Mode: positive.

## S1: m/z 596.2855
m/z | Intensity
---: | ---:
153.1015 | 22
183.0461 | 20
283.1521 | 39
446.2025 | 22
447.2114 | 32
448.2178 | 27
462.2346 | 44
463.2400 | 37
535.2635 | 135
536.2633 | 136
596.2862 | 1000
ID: Unassigned. Observed at 14.8 min.

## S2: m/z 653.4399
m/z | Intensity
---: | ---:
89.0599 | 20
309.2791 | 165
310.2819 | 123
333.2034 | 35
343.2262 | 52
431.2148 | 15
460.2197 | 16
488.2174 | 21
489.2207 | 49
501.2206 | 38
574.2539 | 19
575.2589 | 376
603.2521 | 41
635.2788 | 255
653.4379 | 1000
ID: Not annotated. Observed at 14.5 min.

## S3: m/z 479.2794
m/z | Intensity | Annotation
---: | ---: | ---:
81.0702 | 76 | C6H9+
91.0544 | 133 | C7H7+
93.0702 | 86 | C7H9+
105.0701 | 218 | C8H9+
107.0856 | 85 | C8H11+
109.0651 | 465 | C7H9O+
119.0856 | 182 | C9H11+
123.0807 | 151 | C8H11O+
131.0857 | 183 | C10H11+
143.0856 | 138 | C11H11+
145.1015 | 86 | C11H13+
147.0809 | 145 | C10H11O+
149.0967 | 67 | C10H13O+
151.0756 | 179 | C9H11O2+
157.1016 | 138 | C12H13+
169.1019 | 79 | C13H13+
171.1171 | 136 | C13H15+
181.1015 | 84 | C14H13+
183.1174 | 209 | C14H15+
187.1127 | 75 | C13H15O+
189.1277 | 78 | C13H17O+
195.1172 | 161 | C15H15+
207.1374 | 69 | C13H19O2+
211.1496 | 68 | 
213.1285 | 81 | C15H17O+
312.2096 | 347 | C21H28O2+•
433.2744 | 190 | C29H37O3+ (loss of CH2O2)
479.2791 | 1000 | C30H39O5+ (precursor)
ID: The ion is C30H39O5+. Confidence 0.98. Observed at 14.7 min.

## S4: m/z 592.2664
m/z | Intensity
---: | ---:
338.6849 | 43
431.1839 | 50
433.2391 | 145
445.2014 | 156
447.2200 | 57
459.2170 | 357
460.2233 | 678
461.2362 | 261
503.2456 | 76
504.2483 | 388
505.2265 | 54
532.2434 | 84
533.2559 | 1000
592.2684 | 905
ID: No annotation. Observed at 14.8 min.

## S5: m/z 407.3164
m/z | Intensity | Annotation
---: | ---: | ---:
79.0546 | 45 | C6H7+
81.0702 | 98 | C6H9+
91.0544 | 51 | C7H7+
93.0701 | 108 | C7H9+
95.0858 | 75 | C7H11+
97.0650 | 45 | C6H9O+
101.0964 | 50 | C6H13O+
107.0858 | 145 | C8H11+
109.0651 | 80 | C7H9O+
119.0857 | 51 | C9H11+
121.1014 | 80 | C9H13+
123.0807 | 68 | C8H11O+
135.0807 | 355 | C9H11O+
145.1018 | 47 | C11H13+
147.1175 | 50 | C11H15+
149.0967 | 61 | C10H13O+
149.1330 | 41 | C11H17+
165.0916 | 72 | C10H13O2+
177.1279 | 253 | C12H17O+
179.1436 | 53 | C12H19O+
181.1588 | 42 | C12H21O+
191.1435 | 72 | C13H19O+
209.1540 | 57 | C13H21O2+
329.2472 | 62 | C22H33O2+ (loss of C3H10O2)
361.2755 | 53 | C23H37O3+ (loss of C2H6O)
375.2905 | 1000 | C24H39O3+ (loss of CH4O)
ID: The ion is C25H43O4+. Confidence 0.97. Observed at 14.5 min.

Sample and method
Study organism: Solanum lycopersicum
MS platform: Q Exactive
Preparation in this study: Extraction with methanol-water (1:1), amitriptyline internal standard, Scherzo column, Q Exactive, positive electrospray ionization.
Sample metadata: method: Scherzo column, positive ESI, Q Exactive; material: soil; extract: methanol-water (1:1)
Project: Tomato Endophyte Positive Mode
